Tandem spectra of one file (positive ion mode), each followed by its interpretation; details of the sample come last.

Spectrum(Id="S1", Precursor=310.1765, PrecursorCharge="1+", ions=[(69.947, 4), (95.061, 7, "C5H7N2+"), (120.081, 22, "C8H10N+"), (127.039, 5, "C6H7O3+"), (132.080, 9, "C9H10N+"), (166.086, 14, "C9H12NO2+"), (182.080, 5, "C9H12NO3+"), (219.149, 12, "C13H19N2O+ (loss of C2H5NO3)"), (237.160, 15, "C13H21N2O2+ (loss of C2H3NO2)"), (246.161, 8, "C14H20N3O+ (loss of CH2O2 + H2O)"), (264.125, 7), (264.170, 38, "C14H22N3O2+ (loss of CH2O2)"), (292.118, 13), (310.176, 100, "precursor")])
Annotation: Ion C15H24N3O4+, likely [M+H]+ of C15H23N3O4; structure open. Class: Carboxylic acids and derivatives. Observed at 0.5 min.

Spectrum(Id="S2", Precursor=173.1284, PrecursorCharge="1+", ions=[(57.034, 6, "C3H5O+"), (95.086, 5, "C7H11+ (loss of CH6N2O2)"), (97.065, 8, "C6H9O+ (loss of C2H8N2O)"), (99.044, 9, "C5H7O2+ (loss of C3H10N2)"), (99.081, 6, "C6H11O+ (loss of C2H6N2O)"), (99.092, 29, "C5H11N2+ (loss of C3H6O2)"), (100.076, 100, "C5H10NO+ (loss of C3H7NO)"), (109.065, 5, "C7H9O+ (loss of CH8N2O)"), (117.102, 27, "C5H13N2O+ (loss of C3H4O)"), (155.107, 7)])
Annotation: Ion C8H17N2O2+, likely [M+H]+ of C8H16N2O2; structure open. Class: Carboxylic acids and derivatives. Observed at 0.5 min.
Chance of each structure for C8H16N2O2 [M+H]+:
- N-[2-(propanoylamino)ethyl]propanamide, CCC(=O)NCCNC(=O)CC 0.52
- not listed 0.48

Spectrum(Id="S3", Precursor=334.2227, PrecursorCharge="1+", ions=[(76.040, 15), (81.070, 9, "C6H9+"), (83.086, 7, "C6H11+"), (85.065, 5, "C5H9O+"), (95.086, 9, "C7H11+"), (97.101, 7, "C7H13+"), (107.086, 9, "C8H11+"), (121.101, 6, "C9H13+"), (125.096, 11, "C8H13O+"), (127.112, 4, "C8H15O+"), (145.102, 5, "C11H13+"), (155.107, 5, "C9H15O2+"), (177.164, 4, "C13H21+"), (187.148, 12, "C14H19+"), (205.159, 11, "C14H21O+"), (215.128, 100, "C11H19O4+"), (223.169, 9, "C14H23O2+"), (280.191, 6, "C16H26NO3+ (loss of 3 H2O)"), (298.202, 6, "C16H28NO4+ (loss of 2 H2O)"), (334.223, 32, "precursor")])
Annotation: The ion is best explained as C16H32NO6+. Observed at 2.5 min.

Spectrum(Id="S4", Precursor=309.1310, PrecursorCharge="1+", ions=[(71.050, 4, "C4H7O+"), (85.029, 4, "C4H5O2+"), (95.049, 3, "C6H7O+"), (95.086, 3, "C7H11+"), (99.044, 5, "C5H7O2+"), (107.086, 3, "C8H11+"), (109.065, 5, "C7H9O+"), (111.081, 3, "C7H11O+"), (121.101, 3, "C9H13+"), (123.081, 7, "C8H11O+"), (125.060, 3, "C7H9O2+"), (125.097, 6, "C8H13O+"), (149.096, 3, "C10H13O+"), (151.076, 4, "C9H11O2+"), (163.112, 5, "C11H15O+"), (165.091, 3, "C10H13O2+"), (167.108, 3), (181.086, 3, "C10H13O3+"), (205.123, 3, "C13H17O2+"), (234.086, 24, "C11H15NaO4+•"), (291.159, 3), (309.133, 100, "precursor")])
Annotation: Ion C14H22NaO6+, likely [M+Na]+ of C14H22O6; structure open. Class: Benzene and substituted derivatives. Observed at 2.6 min.
Chance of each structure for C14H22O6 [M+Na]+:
- COc1cc(CCCO)cc(OC)c1OC(CO)CO 0.52
- not listed 0.48

Spectrum(Id="S5", Precursor=326.2328, PrecursorCharge="1+", ions=[(67.055, 27, "C5H7+"), (76.040, 100, "C2H6NO2+"), (81.070, 43, "C6H9+"), (83.086, 14, "C6H11+"), (93.070, 13, "C7H9+"), (95.086, 61, "C7H11+"), (107.086, 14, "C8H11+"), (109.101, 47, "C8H13+"), (121.101, 18, "C9H13+"), (123.117, 16, "C9H15+"), (133.101, 13, "C10H13+"), (135.117, 17, "C10H15+"), (145.101, 11, "C11H13+"), (149.133, 10, "C11H17+"), (159.117, 10, "C12H15+"), (215.180, 18, "C16H23+"), (233.190, 27, "C16H25O+ (loss of C2H7NO3)"), (251.201, 66, "C16H27O2+ (loss of C2H5NO2)"), (269.212, 8, "C16H29O3+ (loss of C2H3NO)"), (280.228, 25, "C17H30NO2+ (loss of CH2O2)"), (308.222, 14, "C18H30NO3+ (loss of H2O)"), (326.233, 26, "precursor")])
Annotation: Composition C18H32NO4+; not identified further. Class: Carboxylic acids and derivatives. Observed at 3.1 min.

Spectrum(Id="S6", Precursor=251.2007, PrecursorCharge="1+", ions=[(67.055, 50, "C5H7+"), (81.070, 72, "C6H9+"), (85.065, 28, "C5H9O+"), (93.070, 30, "C7H9+"), (95.086, 100, "C7H11+"), (99.044, 30, "C5H7O2+"), (105.070, 26, "C8H9+"), (107.086, 23, "C8H11+"), (109.065, 15, "C7H9O+"), (109.101, 87, "C8H13+"), (111.081, 13, "C7H11O+"), (119.086, 15, "C9H11+"), (121.101, 13, "C9H13+"), (123.080, 18, "C8H11O+"), (123.117, 27, "C9H15+"), (133.101, 31, "C10H13+"), (135.080, 13, "C9H11O+"), (145.101, 14), (151.112, 15, "C10H15O+"), (175.112, 21), (233.154, 14), (251.201, 56, "precursor")])
Annotation: Composition C16H27O2+; not identified further. Observed at 3.4 min.

Spectrum(Id="S7", Precursor=316.1755, PrecursorCharge="1+", ions=[(71.049, 28, "C4H7O+"), (76.040, 7), (81.070, 4, "C6H9+"), (95.086, 5, "C7H11+"), (99.044, 100, "C5H7O2+"), (101.060, 5, "C5H9O2+"), (107.085, 5, "C8H11+"), (109.101, 4, "C8H13+"), (123.081, 8, "C8H11O+"), (125.060, 10, "C7H9O2+"), (165.091, 12, "C10H13O2+"), (233.155, 4), (281.140, 6), (281.174, 5), (299.150, 10, "C15H23O6+ (loss of NH3)")])
Annotation: Composition C15H26NO6+; not identified further. Observed at 3.4 min.

Spectrum(Id="S8", Precursor=363.2382, PrecursorCharge="1+", ions=[(55.055, 13, "C4H7+"), (81.070, 7, "C6H9+"), (83.086, 22, "C6H11+"), (85.029, 8, "C4H5O2+"), (93.070, 9, "C7H9+"), (95.086, 7, "C7H11+"), (97.101, 13, "C7H13+"), (101.060, 6, "C5H9O2+"), (107.086, 7, "C8H11+"), (111.044, 15, "C6H7O2+"), (111.081, 18, "C7H11O+"), (125.096, 20, "C8H13O+"), (129.055, 8, "C6H9O3+"), (129.091, 8, "C7H13O2+"), (147.065, 8, "C6H11O4+"), (151.076, 9, "C9H11O2+"), (167.070, 100, "C9H11O3+"), (201.112, 14, "C10H17O4+"), (203.129, 8, "C10H19O4+"), (217.144, 34, "C11H21O4+"), (318.108, 7), (345.225, 9)])
Annotation: Ion C18H35O7+, likely [M+H]+ of C18H34O7; structure open. Observed at 3.5 min.

Spectrum(Id="S9", Precursor=241.1800, PrecursorCharge="1+", ions=[(67.055, 32, "C5H7+"), (69.070, 22, "C5H9+"), (81.070, 54, "C6H9+"), (83.086, 39, "C6H11+"), (93.070, 35, "C7H9+"), (95.086, 95, "C7H11+"), (97.065, 22, "C6H9O+"), (97.102, 19, "C7H13+"), (99.044, 17), (107.086, 48, "C8H11+"), (109.101, 45, "C8H13+"), (111.080, 35, "C7H11O+"), (121.102, 35, "C9H13+"), (125.096, 34, "C8H13O+"), (131.086, 21, "C10H11+"), (145.101, 17, "C11H13+ (loss of C3H12O3)"), (147.117, 33, "C11H15+ (loss of C3H10O3)"), (149.096, 18), (187.148, 44, "C14H19+ (loss of 3 H2O)"), (205.159, 26, "C14H21O+ (loss of 2 H2O)"), (223.169, 100, "C14H23O2+ (loss of H2O)"), (241.180, 21, "precursor")])
Annotation: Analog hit: FA 18:2;O3 | [M+H-H2O]+ | delta -70.0419 | -C4H6O. That gives C14H25O3+. The formula is firmer than the structure. Observed at 3.5 min.

Spectrum(Id="S10", Precursor=318.2278, PrecursorCharge="1+", ions=[(81.070, 14, "C6H9+"), (93.070, 13, "C7H9+"), (95.086, 12, "C7H11+"), (97.101, 13, "C7H13+"), (107.086, 14, "C8H11+"), (109.101, 8, "C8H13+"), (119.086, 8, "C9H11+"), (121.101, 11, "C9H13+"), (125.096, 15, "C8H13O+"), (131.086, 10, "C10H11+"), (135.081, 10, "C9H11O+"), (145.102, 11, "C11H13+"), (171.102, 7, "C9H15O3+"), (187.148, 32, "C14H19+"), (189.113, 12, "C9H17O4+"), (203.128, 8, "C10H19O4+"), (205.159, 28, "C14H21O+"), (211.148, 7), (229.159, 11, "C16H21O+ (loss of H11NO4)"), (247.170, 100, "C16H23O2+ (loss of H9NO3)"), (265.180, 52, "C16H25O3+ (loss of 2 H2O + NH3)"), (283.191, 39, "C16H27O4+ (loss of H2O + NH3)")])
Annotation: Composition C16H32NO5+; not identified further. Observed at 3.6 min.

Spectrum(Id="S11", Precursor=324.2171, PrecursorCharge="1+", ions=[(54.051, 5), (57.034, 8, "C3H5O+"), (76.039, 9, "C2H6NO2+"), (91.892, 9), (93.070, 11, "C7H9+"), (95.085, 9, "C7H11+"), (103.126, 6), (107.086, 6, "C8H11+"), (109.101, 8, "C8H13+"), (122.081, 7, "C4H12NO3+"), (125.096, 10, "C8H13O+"), (135.081, 11, "C9H11O+"), (153.092, 8, "C9H13O2+"), (153.115, 15), (154.123, 100, "C9H16NO+"), (171.101, 13, "C9H15O3+"), (189.112, 14, "C9H17O4+"), (193.161, 8), (203.803, 6), (228.931, 8), (249.185, 14, "C16H25O2+ (loss of C2H5NO2)")])
Annotation: Composition C18H30NO4+; not identified further. Observed at 4.1 min.

Spectrum(Id="S12", Precursor=295.1908, PrecursorCharge="1+", ions=[(67.055, 26, "C5H7+"), (69.070, 46, "C5H9+"), (81.070, 50, "C6H9+"), (83.086, 20, "C6H11+"), (93.070, 46, "C7H9+"), (95.086, 65, "C7H11+"), (99.044, 21, "C5H7O2+"), (99.080, 26, "C6H11O+"), (107.086, 62, "C8H11+"), (109.065, 20, "C7H9O+"), (109.101, 36, "C8H13+"), (119.086, 21, "C9H11+"), (121.101, 78, "C9H13+"), (123.081, 28, "C8H11O+"), (125.096, 26, "C8H13O+"), (133.102, 25, "C10H13+"), (135.117, 43, "C10H15+"), (137.096, 18, "C9H13O+"), (149.133, 30), (177.164, 100), (209.117, 45), (277.217, 43)])
Annotation: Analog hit: FA 18:3;O2 | [M+H-H2O]+ | delta +1.9793 | +O -CH2. Ion formula C17H27O4+. Treat the relationship as a lead only. Observed at 4.2 min.

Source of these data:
Organism: Homo sapiens
Acquired on: Q Exactive
Study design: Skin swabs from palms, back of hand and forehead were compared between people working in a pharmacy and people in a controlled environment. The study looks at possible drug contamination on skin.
Run details: material: skin swab
Title: Pharm vs Control Skin study
Keywords: Skin, Metabolomics, Drugs
